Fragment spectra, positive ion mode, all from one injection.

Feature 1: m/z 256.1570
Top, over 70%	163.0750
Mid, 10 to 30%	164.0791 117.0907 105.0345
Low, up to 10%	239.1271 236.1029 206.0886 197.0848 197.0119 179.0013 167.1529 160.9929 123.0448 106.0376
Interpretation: Likely formula C13H18O4 ([M+NH4]+, ion C13H22NO4+). Confidence 0.97. Observed at 4.1 min.
Ranked candidates for C13H18O4 [M+NH4]+: 0.28 1-(2-hydroxypropoxy)propan-2-yl benzoate, CC(O)COCC(C)OC(=O)c1ccccc1; 0.09 1-(1-hydroxypropan-2-yloxy)propan-2-yl benzoate, CC(CO)OCC(C)OC(=O)c1ccccc1; 0.07 2-(2-hydroxypropoxy)propyl benzoate, CC(O)COC(C)COC(=O)c1ccccc1; 0.03 2-(1-hydroxypropan-2-yloxy)propyl benzoate, CC(CO)OC(C)COC(=O)c1ccccc1; 0.53 other
Peak formulas, by exact mass: 239.1271 = C13H19O4+ loss of NH3; 163.0750 = C10H11O2+ loss of C3H11NO2; 123.0448 = C7H7O2+; 117.0907 = C6H13O2+; 105.0345 = C7H5O+

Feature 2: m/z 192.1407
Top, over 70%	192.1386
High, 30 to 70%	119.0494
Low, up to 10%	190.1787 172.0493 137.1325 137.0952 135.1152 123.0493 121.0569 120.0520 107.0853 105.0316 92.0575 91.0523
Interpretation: The ion is C12H18NO+. Confidence 0.92. Observed at 4.2 min.
Peak formulas, by exact mass: 192.1386 = C12H18NO+ precursor; 135.1152 = C10H15+ loss of C2H3NO; 119.0494 = C8H7O+ loss of C4H11N; 105.0316 = C7H5O+ loss of C5H13N; 91.0523 = C7H7+

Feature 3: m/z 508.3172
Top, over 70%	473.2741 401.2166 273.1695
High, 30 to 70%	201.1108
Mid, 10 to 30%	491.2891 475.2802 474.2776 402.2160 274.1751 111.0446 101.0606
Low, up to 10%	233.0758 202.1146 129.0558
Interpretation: Likely formula C24H42O10 ([M+NH4]+, ion C24H46NO10+). Confidence 0.95. Observed at 4.6 min.
Ranked candidates for C24H42O10 [M+NH4]+: 0.41 O=C(CCCCC(=O)OCCCCOC(=O)CCCCC(=O)OCCCCO)OCCCCO; 0.59 other
Peak formulas, by exact mass: 473.2741 = C24H41O9+ loss of H2O + NH3; 273.1695 = C14H25O5+; 201.1108 = C10H17O4+; 111.0446 = C6H7O2+; 101.0606 = C5H9O2+

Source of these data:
Source: Homo sapiens
MS platform: maXis
Material: skin swab
Dataset: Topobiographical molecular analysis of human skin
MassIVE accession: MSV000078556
